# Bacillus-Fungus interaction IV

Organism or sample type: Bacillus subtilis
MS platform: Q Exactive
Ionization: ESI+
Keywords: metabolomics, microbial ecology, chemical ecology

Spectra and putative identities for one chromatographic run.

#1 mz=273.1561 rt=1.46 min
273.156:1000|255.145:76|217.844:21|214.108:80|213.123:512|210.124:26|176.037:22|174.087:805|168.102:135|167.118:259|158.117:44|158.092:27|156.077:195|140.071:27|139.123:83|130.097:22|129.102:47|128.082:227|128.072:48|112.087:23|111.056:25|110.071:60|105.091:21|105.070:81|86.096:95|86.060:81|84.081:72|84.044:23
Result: Ion C11H21N4O4+, likely [M+H]+ of C11H20N4O4; structure open. (p = 0.96).
Peaks:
  273.156 precursor
  255.145 C11H19N4O3+ (loss of H2O)
  214.108 C10H16NO4+ (loss of CH5N3)
  213.123 C10H17N2O3+ (loss of CH4N2O)
  174.087 C6H12N3O3+ (loss of C5H9NO)
  168.102 C9H14NO2+ (loss of C2H7N3O2)
  167.118 C9H15N2O+ (loss of C2H6N2O3)
  158.117 C8H16NO2+ (loss of C3H5N3O2)
  156.077 C6H10N3O2+ (loss of C5H11NO2)
  139.123 C8H15N2+ (loss of C3H6N2O4)
  129.102 C6H13N2O+ (loss of C5H8N2O3)
  128.082 C5H10N3O+ (loss of C6H11NO3)
  128.072 C6H10NO2+ (loss of C5H11N3O2)
  110.071 C5H8N3+ (loss of C6H13NO4)
  105.070 C8H9+ (loss of C3H12N4O4)
  86.096 C5H12N+ (loss of C6H9N3O4)
  86.060 C4H8NO+ (loss of C7H13N3O3)
  84.081 C5H10N+ (loss of C6H11N3O4)

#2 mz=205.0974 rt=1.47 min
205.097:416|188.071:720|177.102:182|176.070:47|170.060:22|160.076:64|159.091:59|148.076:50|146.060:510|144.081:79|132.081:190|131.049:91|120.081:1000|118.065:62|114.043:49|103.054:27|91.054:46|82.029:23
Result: Ion formula C11H13N2O2+; adduct and structure open. (p = 1.00).
Peaks:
  205.097 precursor
  188.071 C11H10NO2+ (loss of NH3)
  177.102 C10H13N2O+ (loss of CO)
  176.070 C10H10NO2+ (loss of CH3N)
  160.076 C10H10NO+ (loss of CH3NO)
  159.091 C10H11N2+ (loss of CH2O2)
  148.076 C9H10NO+ (loss of C2H3NO)
  146.060 C9H8NO+ (loss of C2H5NO)
  144.081 C10H10N+ (loss of CH3NO2)
  132.081 C9H10N+ (loss of C2H3NO2)
  131.049 C9H7O+ (loss of C2H6N2O)
  120.081 C8H10N+ (loss of C3H3NO2)
  118.065 C8H8N+ (loss of C3H5NO2)
  91.054 C7H7+ (loss of C4H6N2O2)
Candidates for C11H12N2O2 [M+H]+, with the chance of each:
  O=C1CNC(=O)C(Cc2ccccc2)N1 (0.25)
  something else (0.75)

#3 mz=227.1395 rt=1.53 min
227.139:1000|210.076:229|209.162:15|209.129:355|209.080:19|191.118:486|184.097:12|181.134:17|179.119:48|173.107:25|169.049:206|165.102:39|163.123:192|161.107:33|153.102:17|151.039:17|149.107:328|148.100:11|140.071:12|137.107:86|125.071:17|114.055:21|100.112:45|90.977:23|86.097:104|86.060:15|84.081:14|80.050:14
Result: Ion C11H19N2O3+, likely [M+H]+ of C11H18N2O3; structure open. (p = 0.96).
Peaks:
  227.139 precursor
  209.129 C11H17N2O2+ (loss of H2O)
  191.118 C11H15N2O+ (loss of 2 H2O)
  179.119 C10H15N2O+ (loss of CH4O2)
  173.107 C11H13N2+ (loss of 3 H2O)
  165.102 C9H13N2O+ (loss of C2H6O2)
  163.123 C10H15N2+ (loss of CH2O2 + H2O)
  161.107 C10H13N2+ (loss of CH6O3)
  149.107 C9H13N2+ (loss of C2H6O3)
  137.107 C8H13N2+ (loss of C3H6O3)
  114.055 C5H8NO2+ (loss of C6H11NO)
  100.112 C6H14N+ (loss of C5H5NO3)
  86.097 C5H12N+ (loss of C6H7NO3)
Candidates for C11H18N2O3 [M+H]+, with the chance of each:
  Cc1nc(C)c(CC(O)C(O)CO)nc1C (in silico) (0.12)
  something else (0.88)

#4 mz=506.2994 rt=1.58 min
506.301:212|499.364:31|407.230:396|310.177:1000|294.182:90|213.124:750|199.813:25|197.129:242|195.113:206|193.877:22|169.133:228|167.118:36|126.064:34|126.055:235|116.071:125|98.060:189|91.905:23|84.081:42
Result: Ion C25H40N5O6+, likely [M+H]+ of C25H39N5O6; structure open. (p = 0.97).
Peaks:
  506.301 precursor
  407.230 C20H31N4O5+ (loss of C5H9NO)
  310.177 C15H24N3O4+ (loss of C10H16N2O2)
  294.182 C15H24N3O3+
  213.124 C10H17N2O3+
  197.129 C10H17N2O2+
  195.113 C10H15N2O2+
  169.133 C9H17N2O+
  126.055 C6H8NO2+
  116.071 C5H10NO2+
  98.060 C5H8NO+
  84.081 C5H10N+
Candidates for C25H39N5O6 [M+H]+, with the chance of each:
  CC(C)C(N)C(=O)N1CCCC1C(=O)N1CCCC1C(=O)N1CCCC1C(=O)N1CCCC1C(=O)O (in silico) (0.20)
  something else (0.80)

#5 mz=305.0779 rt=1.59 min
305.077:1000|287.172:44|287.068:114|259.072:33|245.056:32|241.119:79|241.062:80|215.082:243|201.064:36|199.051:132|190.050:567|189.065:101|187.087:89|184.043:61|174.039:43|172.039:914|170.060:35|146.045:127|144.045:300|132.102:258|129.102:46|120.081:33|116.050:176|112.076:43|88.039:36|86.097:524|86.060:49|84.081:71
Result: Ion C14H13N2O6+, likely [M+H]+ of C14H12N2O6; structure open. (p = 0.96).
Peaks:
  305.077 precursor
  287.068 C14H11N2O5+ (loss of H2O)
  215.082 C12H11N2O2+ (loss of C2H2O4)
  199.051 C11H7N2O2+ (loss of C3H6O4)
  190.050 C10H8NO3+ (loss of C4H5NO3)
  187.087 C11H11N2O+ (loss of C3H2O5)
  174.039 C6H8NO5+ (loss of C8H5NO)
  172.039 C10H6NO2+ (loss of C4H7NO4)
  146.045 C5H8NO4+ (loss of C9H5NO2)
  144.045 C9H6NO+ (loss of C5H7NO5)
  116.050 C8H6N+ (loss of C6H7NO6)
  86.060 C4H8NO+
Candidates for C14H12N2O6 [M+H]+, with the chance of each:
  2-(2-oxo-1,2-dihydroquinoline-4-carboxamido)succinic acid, O=C(O)CC(NC(=O)c1cc(O)nc2ccccc12)C(=O)O (0.17)
  something else (0.83)

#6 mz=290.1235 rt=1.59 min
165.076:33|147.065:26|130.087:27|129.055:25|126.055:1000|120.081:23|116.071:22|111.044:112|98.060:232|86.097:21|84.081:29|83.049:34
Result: Ion formula probably C12H20NO7+. (p = 0.80).
Peaks:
  126.055 C6H8NO2+ (loss of C6H12O5)
  111.044 C6H7O2+ (loss of C6H13NO5)
  98.060 C5H8NO+ (loss of C7H12O6)

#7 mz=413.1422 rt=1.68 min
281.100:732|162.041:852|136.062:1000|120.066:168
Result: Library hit: N6-Threonylcarbamoyladenosine; C15H20N6O8; [M+H]+; C(=O)(Nc1ncnc2c1ncn2C1OC(CO)C(O)C1O)NC(C(=O)O)C(C)O.
Peaks:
  281.100 C10H13N6O4+ from *n1cnc2c(NC(=O)NC(C(=O)O)C(C)O)ncnc21
  162.041 C6H4N5O+
  136.062 C5H6N5+ protonated adenine
  120.066 C4H10NO3+ from *NC(C(=O)O)C(C)O

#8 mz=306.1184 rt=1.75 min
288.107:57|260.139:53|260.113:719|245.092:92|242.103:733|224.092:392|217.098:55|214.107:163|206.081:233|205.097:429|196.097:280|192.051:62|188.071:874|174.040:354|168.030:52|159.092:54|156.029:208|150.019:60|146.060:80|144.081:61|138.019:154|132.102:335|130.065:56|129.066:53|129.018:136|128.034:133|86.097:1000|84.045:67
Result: Ion formula C12H20NO8+; adduct and structure open. (p = 1.00).
Peaks:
  260.113 C11H18NO6+ (loss of CH2O2)
  242.103 C11H16NO5+ (loss of CH2O2 + H2O)
  224.092 C11H14NO4+ (loss of CH6O4)
  214.107 C10H16NO4+ (loss of C2H4O4)
  206.081 C11H12NO3+ (loss of CH8O5)
  196.097 C10H14NO3+ (loss of C2H6O5)
  192.051 C6H10NO6+ (loss of C6H10O2)
  188.071 C11H10NO2+ (loss of CH10O6)
  174.040 C6H8NO5+ (loss of C6H12O3)
  168.030 C7H6NO4+ (loss of C5H14O4)
  156.029 C6H6NO4+ (loss of C6H14O4)
  150.019 C7H4NO3+ (loss of C5H16O5)
  146.060 C9H8NO+ (loss of C3H12O7)
  144.081 C10H10N+ (loss of C2H10O8)
  138.019 C6H4NO3+ (loss of C6H16O5)
  132.102 C6H14NO2+ (loss of C6H6O6)
  130.065 C9H8N+ (loss of C3H12O8)
  129.018 C5H5O4+ (loss of C7H15NO4)
  128.034 C5H6NO3+ (loss of C7H14O5)
  86.097 C5H12N+
  84.045 C4H6NO+

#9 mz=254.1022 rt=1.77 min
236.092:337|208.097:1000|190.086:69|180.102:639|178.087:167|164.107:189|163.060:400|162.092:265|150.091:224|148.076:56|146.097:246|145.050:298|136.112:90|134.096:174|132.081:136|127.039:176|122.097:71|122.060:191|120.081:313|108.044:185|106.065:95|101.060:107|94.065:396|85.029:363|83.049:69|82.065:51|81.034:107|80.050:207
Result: Ion C12H16NO5+, likely [M+H]+ of C12H15NO5; structure open. (p = 0.93).
Peaks:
  236.092 C12H14NO4+ (loss of H2O)
  208.097 C11H14NO3+ (loss of CH2O2)
  190.086 C11H12NO2+ (loss of CH2O2 + H2O)
  180.102 C10H14NO2+ (loss of C2H2O3)
  178.087 C10H12NO2+ (loss of C2H4O3)
  164.107 C10H14NO+ (loss of C2H2O4)
  163.060 C6H11O5+ (loss of C6H5N)
  162.092 C10H12NO+ (loss of C2H4O4)
  150.091 C9H12NO+ (loss of C3H4O4)
  148.076 C9H10NO+ (loss of C3H6O4)
  146.097 C10H12N+ (loss of C2H4O5)
  145.050 C6H9O4+ (loss of C6H7NO)
  136.112 C9H14N+ (loss of C3H2O5)
  134.096 C9H12N+ (loss of C3H4O5)
  132.081 C9H10N+ (loss of C3H6O5)
  127.039 C6H7O3+ (loss of C6H9NO2)
  122.097 C8H12N+ (loss of C4H4O5)
  122.060 C7H8NO+ (loss of C5H8O4)
  120.081 C8H10N+ (loss of C4H6O5)
  108.044 C6H6NO+ (loss of C6H10O4)
  106.065 C7H8N+ (loss of C5H8O5)
  101.060 C5H9O2+ (loss of C7H7NO3)
  94.065 C6H8N+ (loss of C6H8O5)
  85.029 C4H5O2+ (loss of C8H11NO3)
  83.049 C5H7O+ (loss of C7H9NO4)
  82.065 C5H8N+ (loss of C7H8O5)
  81.034 C5H5O+ (loss of C7H11NO4)
  80.050 C5H6N+ (loss of C7H10O5)
Candidates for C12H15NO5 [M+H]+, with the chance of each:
  O=Cc1ccc(CO)n1CCCCC(=O)C(=O)O (in silico) (0.07)
  2-(2-formylpyrrol-1-yl)heptanedioic acid, O=Cc1cccn1C(CCCCC(=O)O)C(=O)O (0.04)
  something else (0.89)

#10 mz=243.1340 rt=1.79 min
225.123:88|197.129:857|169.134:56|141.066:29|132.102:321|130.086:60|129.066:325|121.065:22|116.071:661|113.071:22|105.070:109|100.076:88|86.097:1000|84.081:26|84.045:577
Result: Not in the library, but it fragments like Pyroglutamylvaline (CC(C)C(NC(=O)C1CCC(=O)N1)C(=O)O) offset by +14.0157 = +CH2. (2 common, 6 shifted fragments) So [M+H]+ of C11H18N2O4. Reads as one more CH2 (methylated form or homolog). Treat the relationship as a lead only.
Peaks:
  225.123 C11H17N2O3+ (loss of H2O)
  197.129 C10H17N2O2+ (loss of CH2O2)
  169.134 C9H17N2O+ (loss of C2H2O3)
  132.102 C6H14NO2+ (loss of C5H5NO2)
  130.086 C6H12NO2+ (loss of C5H7NO2)
  129.066 C5H9N2O2+ (loss of C6H10O2)
  116.071 C5H10NO2+ (loss of C6H9NO2)
  100.076 C5H10NO+ (loss of C6H9NO3)
  86.097 C5H12N+ (loss of C6H7NO4)
  84.081 C5H10N+ (loss of C6H9NO4)
  84.045 C4H6NO+ (loss of C7H13NO3)

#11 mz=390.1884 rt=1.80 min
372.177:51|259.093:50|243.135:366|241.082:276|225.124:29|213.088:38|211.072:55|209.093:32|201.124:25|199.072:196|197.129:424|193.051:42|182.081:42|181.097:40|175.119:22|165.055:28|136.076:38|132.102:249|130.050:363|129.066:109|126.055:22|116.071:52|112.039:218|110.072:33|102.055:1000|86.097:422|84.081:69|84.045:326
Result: Ion C16H28N3O8+, likely [M+H]+ of C16H27N3O8; structure open. (p = 0.98).
Peaks:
  372.177 C16H26N3O7+ (loss of H2O)
  259.093 C10H15N2O6+ (loss of C6H13NO2)
  243.135 C11H19N2O4+ (loss of C5H9NO4)
  241.082 C10H13N2O5+ (loss of C6H15NO3)
  211.072 C9H11N2O4+ (loss of C7H17NO4)
  199.072 C8H11N2O4+ (loss of C8H17NO4)
  197.129 C10H17N2O2+ (loss of C6H11NO6)
  193.051 C10H9O4+ (loss of C6H19N3O4)
  182.081 C9H12NO3+
  181.097 C9H13N2O2+
  132.102 C6H14NO2+
  130.050 C5H8NO3+
  129.066 C5H9N2O2+
  116.071 C5H10NO2+
  112.039 C5H6NO2+
  102.055 C4H8NO2+
  86.097 C5H12N+
  84.081 C5H10N+
  84.045 C4H6NO+

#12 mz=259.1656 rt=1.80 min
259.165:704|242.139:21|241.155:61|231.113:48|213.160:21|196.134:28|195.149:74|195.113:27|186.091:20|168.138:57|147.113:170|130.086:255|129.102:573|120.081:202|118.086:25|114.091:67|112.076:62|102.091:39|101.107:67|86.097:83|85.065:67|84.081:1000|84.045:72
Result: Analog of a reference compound (CCCC=CC(=O)NC(CCCCN)C(=O)O); mass difference +15.9949, +O. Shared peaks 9, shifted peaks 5. Ion C12H23N2O4+, neutral C12H22N2O4. Probably an extra oxygen (hydroxylated or oxidized form); the site is not known. The link is tentative.
Peaks:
  259.165 precursor
  242.139 C12H20NO4+ (loss of NH3)
  241.155 C12H21N2O3+ (loss of H2O)
  213.160 C11H21N2O2+ (loss of CH2O2)
  196.134 C11H18NO2+ (loss of CH5NO2)
  147.113 C6H15N2O2+ (loss of C6H8O2)
  130.086 C6H12NO2+ (loss of C6H11NO2)
  129.102 C6H13N2O+ (loss of C6H10O3)
  118.086 C5H12NO2+ (loss of C7H11NO2)
  114.091 C6H12NO+ (loss of C6H11NO3)
  112.076 C6H10NO+ (loss of C6H13NO3)
  102.091 C5H12NO+ (loss of C7H11NO3)
  101.107 C5H13N2+ (loss of C7H10O4)
  86.097 C5H12N+ (loss of C7H11NO4)
  85.065 C5H9O+ (loss of C7H14N2O3)
  84.081 C5H10N+ (loss of C7H13NO4)
  84.045 C4H6NO+ (loss of C8H17NO3)

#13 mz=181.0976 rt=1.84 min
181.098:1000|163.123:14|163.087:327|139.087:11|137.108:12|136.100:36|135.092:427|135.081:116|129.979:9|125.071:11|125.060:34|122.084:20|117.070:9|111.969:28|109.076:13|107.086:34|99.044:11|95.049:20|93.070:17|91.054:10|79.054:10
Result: Ion formula C9H13N2O2+; adduct and structure open. May be an in-source fragment. (p = 0.99).
Peaks:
  181.098 precursor
  163.087 C9H11N2O+ (loss of H2O)
  135.092 C8H11N2+ (loss of CH2O2)
  125.060 C7H9O2+ (loss of C2H4N2)
  107.086 C8H11+ (loss of CH2N2O2)
  95.049 C6H7O+ (loss of C3H6N2O)

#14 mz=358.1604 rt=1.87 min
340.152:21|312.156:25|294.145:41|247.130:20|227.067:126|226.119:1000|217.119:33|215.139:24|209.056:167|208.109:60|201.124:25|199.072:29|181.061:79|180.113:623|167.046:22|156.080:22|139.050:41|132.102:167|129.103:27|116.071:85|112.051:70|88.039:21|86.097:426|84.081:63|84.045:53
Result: Ion C15H24N3O7+, likely [M+H]+ of C15H23N3O7; structure open. (p = 0.97).
Peaks:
  294.145 C14H20N3O4+ (loss of CH2O2 + H2O)
  227.067 C9H11N2O5+ (loss of C6H13NO2)
  226.119 C10H16N3O3+ (loss of C5H8O4)
  209.056 C9H9N2O4+ (loss of C6H15NO3)
  208.109 C10H14N3O2+ (loss of C5H10O5)
  181.061 C8H9N2O3+ (loss of C7H15NO4)
  180.113 C9H14N3O+ (loss of C6H10O6)
  139.050 C6H7N2O2+
  132.102 C6H14NO2+
  116.071 C5H10NO2+
  112.051 C4H6N3O+
  86.097 C5H12N+
  84.081 C5H10N+
  84.045 C4H6NO+

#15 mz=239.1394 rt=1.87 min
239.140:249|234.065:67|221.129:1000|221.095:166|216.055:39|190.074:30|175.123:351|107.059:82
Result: Ion C12H19N2O3+, likely [M+H]+ of C12H18N2O3; structure open. Likely class: Carboxylic acids and derivatives. (p = 0.93).
Peaks:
  239.140 precursor
  221.129 C12H17N2O2+ (loss of H2O)
  175.123 C11H15N2+ (loss of CH2O2 + H2O)

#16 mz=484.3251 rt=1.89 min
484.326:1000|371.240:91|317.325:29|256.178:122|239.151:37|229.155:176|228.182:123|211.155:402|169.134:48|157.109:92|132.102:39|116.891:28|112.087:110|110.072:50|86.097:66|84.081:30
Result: Ion C22H42N7O5+, likely [M+H]+ of C22H41N7O5; structure open. (p = 0.97).
Peaks:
  484.326 precursor
  371.240 C16H31N6O4+ (loss of C6H11NO)
  256.178 C11H22N5O2+
  239.151 C11H19N4O2+
  229.155 C11H21N2O3+
  228.182 C10H22N5O+
  211.155 C10H19N4O+
  169.134 C9H17N2O+
  157.109 C6H13N4O+
  132.102 C6H14NO2+
  112.087 C5H10N3+
  110.072 C5H8N3+
  86.097 C5H12N+
  84.081 C5H10N+
Candidates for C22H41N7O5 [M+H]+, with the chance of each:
  CCC(C)C(NC(=O)C1CCCN1C(=O)C(NC(=O)C(N)CCCNC(=N)N)C(C)C)C(=O)O (in silico) (0.08)
  CC(C)CC(NC(=O)C1CCCN1C(=O)C(NC(=O)C(N)CCCNC(=N)N)C(C)C)C(=O)O (in silico) (0.07)
  something else (0.85)

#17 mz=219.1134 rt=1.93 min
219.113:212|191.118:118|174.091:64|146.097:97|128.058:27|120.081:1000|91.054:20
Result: Ion formula C12H15N2O2+; adduct and structure open. (p = 1.00).
Peaks:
  219.113 precursor
  191.118 C11H15N2O+ (loss of CO)
  174.091 C11H12NO+ (loss of CH3NO)
  146.097 C10H12N+ (loss of C2H3NO2)
  120.081 C8H10N+ (loss of C4H5NO2)

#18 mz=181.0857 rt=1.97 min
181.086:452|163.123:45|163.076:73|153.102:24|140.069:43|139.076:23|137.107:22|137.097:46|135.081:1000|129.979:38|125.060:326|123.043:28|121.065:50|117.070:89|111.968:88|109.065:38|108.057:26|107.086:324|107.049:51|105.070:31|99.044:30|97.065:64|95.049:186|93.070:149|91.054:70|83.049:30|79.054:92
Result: Ion formula C10H13O3+; adduct and structure open. (p = 0.99).
Peaks:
  181.086 precursor
  163.076 C10H11O2+ (loss of H2O)
  137.097 C9H13O+ (loss of CO2)
  135.081 C9H11O+ (loss of CH2O2)
  125.060 C7H9O2+ (loss of C3H4O)
  121.065 C8H9O+ (loss of C2H4O2)
  117.070 C9H9+ (loss of CH2O2 + H2O)
  107.086 C8H11+ (loss of C2H2O3)
  107.049 C7H7O+ (loss of C3H6O2)
  97.065 C6H9O+ (loss of C4H4O2)
  95.049 C6H7O+ (loss of C4H6O2)
  93.070 C7H9+ (loss of C3H4O3)
  91.054 C7H7+ (loss of C3H6O3)
  79.054 C6H7+ (loss of C4H6O3)

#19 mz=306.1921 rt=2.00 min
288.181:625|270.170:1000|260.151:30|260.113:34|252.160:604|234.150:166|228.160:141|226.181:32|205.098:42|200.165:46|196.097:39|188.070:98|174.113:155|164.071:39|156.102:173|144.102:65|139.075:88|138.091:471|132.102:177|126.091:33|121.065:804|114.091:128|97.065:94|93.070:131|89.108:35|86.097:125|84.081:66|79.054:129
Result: Ion C14H28NO6+, likely [M+H]+ of C14H27NO6; structure open. (p = 0.81).
Peaks:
  288.181 C14H26NO5+ (loss of H2O)
  270.170 C14H24NO4+ (loss of 2 H2O)
  252.160 C14H22NO3+ (loss of 3 H2O)
  234.150 C14H20NO2+ (loss of H8O4)
  228.160 C12H22NO3+ (loss of C2H6O3)
  200.165 C11H22NO2+ (loss of C3H6O4)
  174.113 C8H16NO3+ (loss of C6H12O3)
  156.102 C8H14NO2+ (loss of C6H14O4)
  144.102 C7H14NO2+ (loss of C7H14O4)
  139.075 C8H11O2+ (loss of C6H17NO4)
  138.091 C8H12NO+ (loss of C6H16O5)
  132.102 C6H14NO2+ (loss of C8H14O4)
  121.065 C8H9O+ (loss of C6H19NO5)
  114.091 C6H12NO+ (loss of C8H16O5)
  97.065 C6H9O+
  93.070 C7H9+
  86.097 C5H12N+
  84.081 C5H10N+
  79.054 C6H7+

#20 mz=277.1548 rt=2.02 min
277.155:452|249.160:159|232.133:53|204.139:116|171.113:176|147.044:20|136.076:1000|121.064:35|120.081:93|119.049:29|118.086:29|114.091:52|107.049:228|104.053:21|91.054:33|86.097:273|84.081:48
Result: Neutral formula C15H20N2O3 ([M+H]+); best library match Cyclo(Tyr-Leu), SMILES CC(C)CC1NC(=O)C(Cc2ccc(O)cc2)NC1=O. Isomers are not excluded.
Peaks:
  277.155 precursor
  249.160 C14H21N2O2+ (loss of CO)
  232.133 C14H18NO2+ (loss of CH3NO)
  204.139 C13H18NO+ (loss of C2H3NO2)
  171.113 C8H15N2O2+ (loss of C7H6O)
  147.044 C9H7O2+ (loss of C6H14N2O)
  136.076 C8H10NO+ (loss of C7H11NO2)
  121.064 C8H9O+ (loss of C7H12N2O2)
  119.049 C8H7O+ (loss of C7H14N2O2)
  114.091 C6H12NO+ (loss of C9H9NO2)
  107.049 C7H7O+ (loss of C8H14N2O2)
  91.054 C7H7+ (loss of C8H14N2O3)
  86.097 C5H12N+ (loss of C10H9NO3)
  84.081 C5H10N+ (loss of C10H11NO3)

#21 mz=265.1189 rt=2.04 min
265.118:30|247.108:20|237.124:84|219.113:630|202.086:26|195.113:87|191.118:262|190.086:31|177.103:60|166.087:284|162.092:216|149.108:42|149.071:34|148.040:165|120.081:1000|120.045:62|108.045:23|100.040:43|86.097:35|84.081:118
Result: Ion C13H17N2O4+, likely [M+H]+ of C13H16N2O4; structure open. (p = 0.98).
Peaks:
  265.118 precursor
  237.124 C12H17N2O3+ (loss of CO)
  219.113 C12H15N2O2+ (loss of CH2O2)
  195.113 C10H15N2O2+ (loss of C3H2O2)
  191.118 C11H15N2O+ (loss of C2H2O3)
  177.103 C10H13N2O+ (loss of C3H4O3)
  166.087 C9H12NO2+ (loss of C4H5NO2)
  162.092 C10H12NO+ (loss of C3H5NO3)
  149.108 C9H13N2+ (loss of C4H4O4)
  148.040 C8H6NO2+ (loss of C5H11NO2)
  120.081 C8H10N+ (loss of C5H7NO4)
  120.045 C7H6NO+ (loss of C6H11NO3)
  100.040 C4H6NO2+ (loss of C9H11NO2)
  84.081 C5H10N+ (loss of C8H7NO4)
Candidates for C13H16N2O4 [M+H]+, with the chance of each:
  2-[(2-acetamidoacetyl)amino]-3-phenylpropanoic acid, CC(=O)NCC(=O)NC(Cc1ccccc1)C(=O)O (0.18)
  something else (0.82)

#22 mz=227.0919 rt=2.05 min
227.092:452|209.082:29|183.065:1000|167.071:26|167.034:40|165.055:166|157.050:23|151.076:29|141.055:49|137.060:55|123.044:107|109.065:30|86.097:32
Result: Ion C11H15O5+, likely [M+H]+ of C11H14O5; structure open. (p = 0.98).
Peaks:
  227.092 precursor
  183.065 C9H11O4+ (loss of C2H4O)
  165.055 C9H9O3+ (loss of C2H6O2)
  141.055 C7H9O3+ (loss of C4H6O2)
  137.060 C8H9O2+ (loss of C3H6O3)
  123.044 C7H7O2+ (loss of C4H8O3)
Candidates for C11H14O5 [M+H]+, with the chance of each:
  pyrenocine B, COc1cc(=O)oc(C)c1C(=O)CC(C)O (0.28)
  Isochlamydosporol, COc1cc(=O)oc2c1C(O)OC(C)C2C (0.09)
  something else (0.63)
